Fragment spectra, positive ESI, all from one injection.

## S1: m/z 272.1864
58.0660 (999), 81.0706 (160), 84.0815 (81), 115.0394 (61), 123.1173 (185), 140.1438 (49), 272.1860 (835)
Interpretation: Likely formula C14H25NO4 ([M+H]+, ion C14H26NO4+). Class: Fatty Acyls. (p = 0.98). tR 134 s.
Chance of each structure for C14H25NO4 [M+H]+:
  COC(=O)CCC(=O)OC1CC(C)(C)NC(C)(C)C1: 0.25
  CC1(C)CC(OC(=O)CCCC(=O)O)CC(C)(C)N1: 0.23
  CC(CC(=O)OC1CC(C)(C)NC(C)(C)C1)C(=O)O: 0.04
  something else: 0.48
Peaks:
  272.1860 = precursor
  140.1438 = C9H18N+
  123.1173 = C9H15+
  115.0394 = C5H7O3+
  84.0815 = C5H10N+
  81.0706 = C6H9+
  58.0660 = C3H8N+

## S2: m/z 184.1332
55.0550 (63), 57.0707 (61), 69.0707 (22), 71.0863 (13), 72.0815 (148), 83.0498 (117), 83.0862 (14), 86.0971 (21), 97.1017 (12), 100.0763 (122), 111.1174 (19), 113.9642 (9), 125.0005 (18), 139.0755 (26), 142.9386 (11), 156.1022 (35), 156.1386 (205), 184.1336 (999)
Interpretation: The ion is C10H18NO2+. (p = 0.99). tR 150 s.
Peaks:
  184.1336 = precursor
  156.1386 = C9H18NO+ loss of CO
  156.1022 = C8H14NO2+ loss of C2H4
  139.0755 = C8H11O2+ loss of C2H7N
  111.1174 = C8H15+ loss of C2H3NO2
  100.0763 = C5H10NO+ loss of C5H8O
  97.1017 = C7H13+ loss of C3H5NO2
  86.0971 = C5H12N+ loss of C5H6O2
  83.0862 = C6H11+
  83.0498 = C5H7O+
  72.0815 = C4H10N+
  71.0863 = C5H11+
  69.0707 = C5H9+
  57.0707 = C4H9+
  55.0550 = C4H7+

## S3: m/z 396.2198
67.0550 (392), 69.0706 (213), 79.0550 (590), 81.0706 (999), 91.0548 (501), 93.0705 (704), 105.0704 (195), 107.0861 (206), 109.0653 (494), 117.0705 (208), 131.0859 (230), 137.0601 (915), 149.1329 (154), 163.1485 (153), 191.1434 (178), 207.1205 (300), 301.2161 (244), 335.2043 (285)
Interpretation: Best ion formula, uncertain: C21H34NO4S+. (p = 0.78). tR 156 s.
Peaks:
  335.2043 = C20H31O2S+ loss of CH3NO2
  207.1205 = C13H19S+
  191.1434 = C13H19O+
  163.1485 = C12H19+
  149.1329 = C11H17+
  137.0601 = C8H9O2+
  131.0859 = C10H11+
  117.0705 = C9H9+
  109.0653 = C7H9O+
  107.0861 = C8H11+
  105.0704 = C8H9+
  93.0705 = C7H9+
  91.0548 = C7H7+
  81.0706 = C6H9+
  79.0550 = C6H7+
  69.0706 = C5H9+
  67.0550 = C5H7+

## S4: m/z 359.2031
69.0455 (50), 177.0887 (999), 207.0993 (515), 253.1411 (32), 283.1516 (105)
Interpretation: The ion is C14H27N6O5+. Class: Organonitrogen compounds. (p = 0.97). tR 157 s.
Chance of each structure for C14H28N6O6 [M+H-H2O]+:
  COCN(CO)c1nc(N(COC)COC)nc(N(COC)COC)n1: 0.30
  something else: 0.70
Peaks:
  283.1516 = C11H19N6O3+ loss of C3H8O2
  207.0993 = C7H15N2O5+
  69.0455 = C3H5N2+

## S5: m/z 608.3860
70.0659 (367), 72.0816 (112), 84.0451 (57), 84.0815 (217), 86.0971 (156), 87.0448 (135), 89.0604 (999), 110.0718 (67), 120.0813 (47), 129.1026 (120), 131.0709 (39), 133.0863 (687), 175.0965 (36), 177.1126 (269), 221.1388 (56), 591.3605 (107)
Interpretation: The ion is C26H58NO14+. Class: Organooxygen compounds. (p = 1.00). tR 139 s.
Peaks:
  591.3605 = C26H55O14+ loss of NH3
  221.1388 = C10H21O5+
  177.1126 = C8H17O4+
  133.0863 = C6H13O3+
  89.0604 = C4H9O2+
  87.0448 = C4H7O2+

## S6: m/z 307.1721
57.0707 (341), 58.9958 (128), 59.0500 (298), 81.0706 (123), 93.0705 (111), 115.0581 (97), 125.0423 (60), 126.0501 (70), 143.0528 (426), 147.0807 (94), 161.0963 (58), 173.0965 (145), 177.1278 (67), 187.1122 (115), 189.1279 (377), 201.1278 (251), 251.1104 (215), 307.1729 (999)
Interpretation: The ion is best explained as C18H27O2S+. tR 169 s.
Peaks:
  307.1729 = precursor
  251.1104 = C14H19O2S+ loss of C4H8
  201.1278 = C14H17O+
  189.1279 = C13H17O+
  187.1122 = C13H15O+
  177.1278 = C12H17O+
  173.0965 = C12H13O+
  161.0963 = C11H13O+
  147.0807 = C10H11O+
  143.0528 = C7H11OS+
  125.0423 = C7H9S+
  115.0581 = C6H11S+
  93.0705 = C7H9+
  81.0706 = C6H9+
  59.0500 = C3H7O+
  58.9958 = C2H3S+
  57.0707 = C4H9+

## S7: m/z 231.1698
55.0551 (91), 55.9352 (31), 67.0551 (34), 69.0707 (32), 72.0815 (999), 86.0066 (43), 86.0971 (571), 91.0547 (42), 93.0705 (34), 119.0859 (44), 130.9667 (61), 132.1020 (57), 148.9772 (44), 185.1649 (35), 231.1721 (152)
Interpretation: Level 3: C11H22N2O3 | [M+H]+ | ValylIsoleucine or isomer | CCC(C)C(NC(=O)C(N)C(C)C)C(=O)O. tR 80 s.
Peaks:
  231.1721 = precursor
  185.1649 = C10H21N2O+ loss of CH2O2
  132.1020 = C6H14NO2+ loss of C5H9NO
  86.0971 = C5H12N+
  72.0815 = C4H10N+
  55.0551 = C4H7+

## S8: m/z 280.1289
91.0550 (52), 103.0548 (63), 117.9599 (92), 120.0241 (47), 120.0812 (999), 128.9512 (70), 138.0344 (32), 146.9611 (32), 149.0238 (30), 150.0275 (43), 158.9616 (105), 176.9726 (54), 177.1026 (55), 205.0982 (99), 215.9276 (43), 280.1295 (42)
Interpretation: Likely formula C13H17N3O4 ([M+H]+, ion C13H18N3O4+). (p = 0.94). tR 40 s.
Chance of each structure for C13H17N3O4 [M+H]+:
  Gly-Phe-Gly, NCC(=O)NC(Cc1ccccc1)C(=O)NCC(=O)O: 0.26
  something else: 0.74
Peaks:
  280.1295 = precursor
  205.0982 = C11H13N2O2+ loss of C2H5NO2
  177.1026 = C10H13N2O+
  120.0812 = C8H10N+
  103.0548 = C8H7+
  91.0550 = C7H7+

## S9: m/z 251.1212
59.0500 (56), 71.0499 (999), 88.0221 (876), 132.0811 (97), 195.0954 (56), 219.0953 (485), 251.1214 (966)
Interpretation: C13H19N2OS+ fits the precursor and fragments; [M+H]+ of C13H18N2OS. Structure not assigned. tR 142 s.
Peaks:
  251.1214 = precursor
  219.0953 = C12H15N2S+ loss of CH4O
  195.0954 = C10H15N2S+ loss of C3H4O
  132.0811 = C9H10N+
  88.0221 = C3H6NS+
  71.0499 = C4H7O+
  59.0500 = C3H7O+

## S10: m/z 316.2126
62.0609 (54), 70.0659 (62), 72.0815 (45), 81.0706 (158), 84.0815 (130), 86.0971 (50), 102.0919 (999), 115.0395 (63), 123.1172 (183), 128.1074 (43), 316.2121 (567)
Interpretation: Likely formula C16H29NO5 ([M+H]+, ion C16H30NO5+). Class: Fatty Acyls. (p = 0.96). tR 130 s.
Chance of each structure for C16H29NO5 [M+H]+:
  COC(=O)CCC(=O)OCCN1C(C)(C)CC(O)CC1(C)C: 0.10
  CC1(C)CC(OC(=O)CCCC(=O)O)CC(C)(C)N1CCO (in silico): 0.04
  COC(=O)CCC(=O)OC1CC(C)(C)N(CCO)C(C)(C)C1 (in silico): 0.04
  something else: 0.82
Peaks:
  316.2121 = precursor
  128.1074 = C7H14NO+
  123.1172 = C9H15+
  115.0395 = C5H7O3+
  102.0919 = C5H12NO+
  86.0971 = C5H12N+
  84.0815 = C5H10N+
  81.0706 = C6H9+
  72.0815 = C4H10N+
  70.0659 = C4H8N+
  62.0609 = C2H8NO+

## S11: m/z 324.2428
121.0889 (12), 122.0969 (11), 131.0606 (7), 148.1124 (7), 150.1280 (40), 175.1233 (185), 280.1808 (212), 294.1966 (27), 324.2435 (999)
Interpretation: The ion is C21H30N3+. (p = 0.91). tR 164 s.
Peaks:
  324.2435 = precursor
  294.1966 = C19H24N3+ loss of C2H6
  280.1808 = C18H22N3+ loss of C3H8
  175.1233 = C11H15N2+
  150.1280 = C10H16N+
  122.0969 = C8H12N+

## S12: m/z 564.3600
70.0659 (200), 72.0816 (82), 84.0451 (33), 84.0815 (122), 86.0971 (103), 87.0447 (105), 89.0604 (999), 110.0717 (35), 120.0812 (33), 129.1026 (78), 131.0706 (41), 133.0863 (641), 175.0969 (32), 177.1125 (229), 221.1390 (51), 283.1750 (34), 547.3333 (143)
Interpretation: The ion is C24H54NO13+. Class: Organooxygen compounds. (p = 1.00). tR 139 s.
Peaks:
  547.3333 = C24H51O13+ loss of NH3
  221.1390 = C10H21O5+
  177.1125 = C8H17O4+
  133.0863 = C6H13O3+
  131.0706 = C6H11O3+
  89.0604 = C4H9O2+
  87.0447 = C4H7O2+

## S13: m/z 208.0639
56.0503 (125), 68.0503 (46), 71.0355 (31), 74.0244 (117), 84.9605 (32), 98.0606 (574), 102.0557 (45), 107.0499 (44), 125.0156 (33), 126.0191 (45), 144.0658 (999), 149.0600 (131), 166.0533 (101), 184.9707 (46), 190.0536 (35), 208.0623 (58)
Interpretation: The ion is C7H14NO4S+. (p = 1.00). tR 82 s.
Peaks:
  166.0533 = C5H12NO3S+ loss of C2H2O
  144.0658 = C6H10NO3+ loss of CH4OS
  126.0191 = C5H4NO3+ loss of C2H10OS
  107.0499 = C7H7O+
  102.0557 = C4H8NO2+
  98.0606 = C5H8NO+
  74.0244 = C2H4NO2+
  68.0503 = C4H6N+
  56.0503 = C3H6N+

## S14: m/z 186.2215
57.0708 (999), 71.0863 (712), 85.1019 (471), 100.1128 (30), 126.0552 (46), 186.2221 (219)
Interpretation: The ion is C12H28N+. (p = 1.00). tR 155 s.
Peaks:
  186.2221 = precursor
  85.1019 = C6H13+
  71.0863 = C5H11+
  57.0708 = C4H9+

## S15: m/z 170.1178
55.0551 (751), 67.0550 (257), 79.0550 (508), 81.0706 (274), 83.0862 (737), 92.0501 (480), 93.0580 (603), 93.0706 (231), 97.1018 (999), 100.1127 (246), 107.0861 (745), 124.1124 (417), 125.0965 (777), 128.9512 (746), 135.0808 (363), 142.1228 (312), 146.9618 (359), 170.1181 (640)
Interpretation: The ion is C9H16NO2+. (p = 0.99). tR 139 s.
Peaks:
  170.1181 = precursor
  142.1228 = C8H16NO+ loss of CO
  135.0808 = C9H11O+ loss of H2O + NH3
  125.0965 = C8H13O+ loss of CH3NO
  124.1124 = C8H14N+ loss of CH2O2
  107.0861 = C8H11+ loss of CH5NO2
  100.1127 = C6H14N+ loss of C3H2O2
  97.1018 = C7H13+ loss of C2H3NO2
  93.0706 = C7H9+ loss of C2H7NO2
  93.0580 = C6H7N+•
  92.0501 = C6H6N+ loss of C3H10O2
  83.0862 = C6H11+ loss of C3H5NO2
  81.0706 = C6H9+ loss of C3H7NO2
  79.0550 = C6H7+ loss of C3H9NO2
  67.0550 = C5H7+
  55.0551 = C4H7+

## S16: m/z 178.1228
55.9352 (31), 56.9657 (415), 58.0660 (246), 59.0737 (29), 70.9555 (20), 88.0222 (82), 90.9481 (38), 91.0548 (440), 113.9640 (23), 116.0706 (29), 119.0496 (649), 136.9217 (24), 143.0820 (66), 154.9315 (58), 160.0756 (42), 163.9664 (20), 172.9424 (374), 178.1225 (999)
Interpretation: The ion is C11H16NO+. (p = 1.00). tR 120 s.
Chance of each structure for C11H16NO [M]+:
  (2-formylphenyl)methyl-trimethylazanium, C[N+](C)(C)Cc1ccccc1C=O: 0.35
  (3-formylphenyl)methyl-trimethylazanium, C[N+](C)(C)Cc1cccc(C=O)c1: 0.12
  trimethyl(phenacyl)azanium, C[N+](C)(C)CC(=O)c1ccccc1: 0.12
  (4-formylphenyl)methyl-trimethylazanium, C[N+](C)(C)Cc1ccc(C=O)cc1: 0.05
  [(E)-2-(4-hydroxyphenyl)ethenyl]-trimethylazanium, C[N+](C)(C)C=Cc1ccc(O)cc1: 0.03
  something else: 0.33
Peaks:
  178.1225 = precursor
  119.0496 = C8H7O+ loss of C3H9N
  91.0548 = C7H7+ loss of C4H9NO
  58.0660 = C3H8N+

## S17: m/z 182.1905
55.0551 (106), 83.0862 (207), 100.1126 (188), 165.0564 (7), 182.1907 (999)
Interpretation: The ion is C12H24N+. Class: Organonitrogen compounds. (p = 1.00). tR 142 s.
Peaks:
  182.1907 = precursor
  100.1126 = C6H14N+ loss of C6H10
  83.0862 = C6H11+ loss of C6H13N
  55.0551 = C4H7+

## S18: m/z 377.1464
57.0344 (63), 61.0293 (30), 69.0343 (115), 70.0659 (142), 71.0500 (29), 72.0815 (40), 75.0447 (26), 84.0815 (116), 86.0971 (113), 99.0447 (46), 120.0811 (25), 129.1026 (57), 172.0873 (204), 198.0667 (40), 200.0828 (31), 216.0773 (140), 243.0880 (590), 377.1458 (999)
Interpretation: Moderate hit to Riboflavin, Cc1cc2nc3c(=O)[nH]c(=O)nc-3n(CC(O)C(O)C(O)CO)c2cc1C; C17H20N4O6 as [M+H]+. The formula is firmer than the structure. tR 133 s.
Peaks:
  377.1458 = precursor
  216.0773 = C11H10N3O2+
  200.0828 = C11H10N3O+
  198.0667 = C11H8N3O+
  172.0873 = C10H10N3+
  99.0447 = C5H7O2+
  75.0447 = C3H7O2+
  71.0500 = C4H7O+
  69.0343 = C4H5O+
  61.0293 = C2H5O2+
  57.0344 = C3H5O+

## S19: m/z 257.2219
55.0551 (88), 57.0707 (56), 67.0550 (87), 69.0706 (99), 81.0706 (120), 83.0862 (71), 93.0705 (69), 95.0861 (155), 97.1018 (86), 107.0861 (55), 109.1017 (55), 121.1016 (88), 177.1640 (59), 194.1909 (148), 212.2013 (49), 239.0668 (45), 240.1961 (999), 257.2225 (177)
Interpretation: Likely formula C14H28N2O2 ([M+H]+, ion C14H29N2O2+). Class: Fatty Acyls. (p = 0.75). tR 154 s.
Chance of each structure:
  tetradecanediamide, NC(=O)CCCCCCCCCCCCC(N)=O as [M+H]+: 0.47
  13-cyanotridecanoic acid, N#CCCCCCCCCCCCCC(=O)O as [M+NH4]+: 0.11
  something else: 0.42
Peaks:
  257.2225 = precursor
  240.1961 = C14H26NO2+ loss of NH3
  212.2013 = C13H26NO+ loss of CH3NO
  194.1909 = C13H24N+ loss of CH5NO2
  177.1640 = C13H21+ loss of CH8N2O2
  121.1016 = C9H13+
  109.1017 = C8H13+
  107.0861 = C8H11+
  97.1018 = C7H13+
  95.0861 = C7H11+
  93.0705 = C7H9+
  83.0862 = C6H11+
  81.0706 = C6H9+
  69.0706 = C5H9+
  67.0550 = C5H7+
  57.0707 = C4H9+
  55.0551 = C4H7+

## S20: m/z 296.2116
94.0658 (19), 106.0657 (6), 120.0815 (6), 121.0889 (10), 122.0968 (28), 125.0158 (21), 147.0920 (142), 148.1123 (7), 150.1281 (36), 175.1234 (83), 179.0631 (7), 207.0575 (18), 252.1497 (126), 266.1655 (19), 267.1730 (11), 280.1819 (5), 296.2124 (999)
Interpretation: Likely formula C19H25N3 ([M+H]+, ion C19H26N3+). (p = 0.99). tR 159 s.
Chance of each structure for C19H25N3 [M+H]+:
  CCNc1ccc(C(=N)c2ccc(N(CC)CC)cc2)cc1 (in silico): 0.17
  CCN(CC)c1ccc(C(=N)c2ccc(N(C)C)cc2)cc1: 0.11
  something else: 0.72
Peaks:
  296.2124 = precursor
  266.1655 = C17H20N3+ loss of C2H6
  252.1497 = C16H18N3+ loss of C3H8
  175.1234 = C11H15N2+
  150.1281 = C10H16N+
  148.1123 = C10H14N+
  147.0920 = C9H11N2+
  122.0968 = C8H12N+
  106.0657 = C7H8N+
  94.0658 = C6H8N+

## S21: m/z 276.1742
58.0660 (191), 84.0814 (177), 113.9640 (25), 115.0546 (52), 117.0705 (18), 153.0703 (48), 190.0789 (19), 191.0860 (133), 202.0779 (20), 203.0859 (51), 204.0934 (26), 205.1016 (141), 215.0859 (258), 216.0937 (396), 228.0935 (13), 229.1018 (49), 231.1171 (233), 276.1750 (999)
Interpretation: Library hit: cyclobenzaprine; C20H21N; [M+H]+; CN(C)CCC=C1c2ccccc2C=Cc2ccccc21. A positional isomer or stereoisomer could give the same spectrum. Belongs to Dibenzocycloheptenes. tR 155 s.
Peaks:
  276.1750 = precursor
  231.1171 = C18H15+ loss of C2H7N
  216.0937 = C17H12+•
  205.1016 = C16H13+ (*C=C1c2ccccc2C=Cc2ccccc21)
  203.0859 = C16H11+ (*C=C1c2ccccc2C=Cc2ccccc21)
  191.0860 = C15H11+ loss of C5H11N
  153.0703 = C12H9+
  117.0705 = C9H9+
  115.0546 = C9H7+
  84.0814 = C5H10N+
  58.0660 = C3H8N+ dimethyliminium

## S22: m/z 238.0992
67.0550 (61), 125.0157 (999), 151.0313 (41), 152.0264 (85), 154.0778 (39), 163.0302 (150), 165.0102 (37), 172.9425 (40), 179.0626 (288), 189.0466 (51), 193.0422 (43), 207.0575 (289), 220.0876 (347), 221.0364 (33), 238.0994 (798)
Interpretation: The ion is C13H17ClNO+. Class: Benzene and substituted derivatives. (p = 1.00). tR 114 s.
Peaks:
  238.0994 = precursor
  207.0575 = C12H12ClO+ loss of CH5N
  193.0422 = C11H10ClO+ loss of C2H7N
  189.0466 = C12H10Cl+ loss of CH7NO
  179.0626 = C11H12Cl+ loss of C2H5NO
  152.0264 = C8H7ClN+ loss of C5H10O
  151.0313 = C9H8Cl+ loss of C4H9NO
  125.0157 = C7H6Cl+
  67.0550 = C5H7+

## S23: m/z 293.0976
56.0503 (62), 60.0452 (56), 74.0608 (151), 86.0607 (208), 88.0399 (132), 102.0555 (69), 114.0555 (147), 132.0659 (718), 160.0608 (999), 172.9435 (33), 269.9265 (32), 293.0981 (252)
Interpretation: C10H16N2O8, seen as [M+H]+. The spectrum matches EDTA, O=C(O)CN(CCN(CC(=O)O)CC(=O)O)CC(=O)O (MSI level 2). Isomers are not excluded. tR 54 s.
Peaks:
  293.0981 = precursor
  160.0608 = C6H10NO4+ (*CCN(CC(=O)O)CC(=O)O)
  132.0659 = C5H10NO3+
  114.0555 = C5H8NO2+
  102.0555 = C4H8NO2+
  88.0399 = C3H6NO2+
  86.0607 = C4H8NO+
  74.0608 = C3H8NO+
  60.0452 = C2H6NO+
  56.0503 = C3H6N+

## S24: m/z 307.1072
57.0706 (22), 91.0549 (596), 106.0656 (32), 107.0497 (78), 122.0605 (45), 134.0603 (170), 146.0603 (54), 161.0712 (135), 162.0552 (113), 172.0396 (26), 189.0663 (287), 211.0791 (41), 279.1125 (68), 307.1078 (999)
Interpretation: Level 4: C18H15N2O3+. tR 162 s.
Peaks:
  307.1078 = precursor
  189.0663 = C10H9N2O2+
  172.0396 = C10H6NO2+
  162.0552 = C9H8NO2+
  161.0712 = C9H9N2O+
  146.0603 = C9H8NO+
  134.0603 = C8H8NO+
  122.0605 = C7H8NO+
  107.0497 = C7H7O+
  106.0656 = C7H8N+
  91.0549 = C7H7+

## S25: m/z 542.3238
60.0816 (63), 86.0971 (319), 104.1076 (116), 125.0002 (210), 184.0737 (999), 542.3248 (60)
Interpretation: The ion is C26H50NNaO7P+. Another ion of the same compound would help confirm this. (p = 0.95). tR 170 s.
Peaks:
  542.3248 = precursor
  104.1076 = C5H14NO+
  86.0971 = C5H12N+
  60.0816 = C3H10N+

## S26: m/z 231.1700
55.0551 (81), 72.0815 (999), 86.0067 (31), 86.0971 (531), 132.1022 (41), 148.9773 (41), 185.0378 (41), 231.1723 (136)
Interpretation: Tentative: ValylIsoleucine (C11H22N2O3, [M+H]+), C(NC(=O)C(N)C(C)C)(C(=O)O)C(C)CC, or a close isomer. Belongs to Organic acids and derivatives / Carboxylic acids and derivatives. tR 102 s.
Peaks:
  231.1723 = precursor
  132.1022 = C6H14NO2+ loss of C5H9NO
  86.0971 = C5H12N+
  72.0815 = C4H10N+
  55.0551 = C4H7+

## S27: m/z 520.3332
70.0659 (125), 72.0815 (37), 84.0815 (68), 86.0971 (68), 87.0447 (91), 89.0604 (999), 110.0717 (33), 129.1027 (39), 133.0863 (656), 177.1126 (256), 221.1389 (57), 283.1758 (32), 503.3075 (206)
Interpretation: The ion is C22H50NO12+. (p = 0.98). tR 137 s.
Peaks:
  503.3075 = C22H47O12+ loss of NH3
  221.1389 = C10H21O5+
  177.1126 = C8H17O4+
  133.0863 = C6H13O3+
  89.0604 = C4H9O2+
  87.0447 = C4H7O2+

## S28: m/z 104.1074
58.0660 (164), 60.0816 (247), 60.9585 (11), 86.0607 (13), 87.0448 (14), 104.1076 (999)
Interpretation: Best structure, with high confidence: Choline, C[N+](C)(C)CCO (C5H14NO, [M]+). Class: Organonitrogen compounds. (p = 0.92). tR 57 s.
Chance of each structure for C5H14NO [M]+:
  Choline, C[N+](C)(C)CCO: 0.92
  something else: 0.08
Peaks:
  104.1076 = precursor
  60.0816 = C3H10N+ protonated trimethylamine
  58.0660 = C3H8N+ dimethyliminium

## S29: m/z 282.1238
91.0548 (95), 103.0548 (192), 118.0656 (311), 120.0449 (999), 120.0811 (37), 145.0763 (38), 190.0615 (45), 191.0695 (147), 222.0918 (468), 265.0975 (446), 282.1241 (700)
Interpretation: Best ion formula, uncertain: C16H16N3O2+. (p = 0.59). tR 138 s.
Peaks:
  282.1241 = precursor
  265.0975 = C16H13N2O2+ loss of NH3
  222.0918 = C15H12NO+ loss of CH4N2O
  191.0695 = C9H9N3O2+•
  190.0615 = C9H8N3O2+ loss of C7H8
  120.0449 = C7H6NO+
  118.0656 = C8H8N+
  103.0548 = C8H7+
  91.0548 = C7H7+

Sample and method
Organism or sample type: Mus musculus
Mass spectrometer: Q Exactive Plus
Preparation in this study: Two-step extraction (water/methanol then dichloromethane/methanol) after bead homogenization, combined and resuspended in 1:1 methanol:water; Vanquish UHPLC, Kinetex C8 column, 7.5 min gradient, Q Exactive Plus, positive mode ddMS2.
Material: lung tissue
Extract: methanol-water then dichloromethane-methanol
Latitude and longitude as deposited: 35.19 N, 97.44 W
Health: influenza
Treatment: influenza A virus infection
Method: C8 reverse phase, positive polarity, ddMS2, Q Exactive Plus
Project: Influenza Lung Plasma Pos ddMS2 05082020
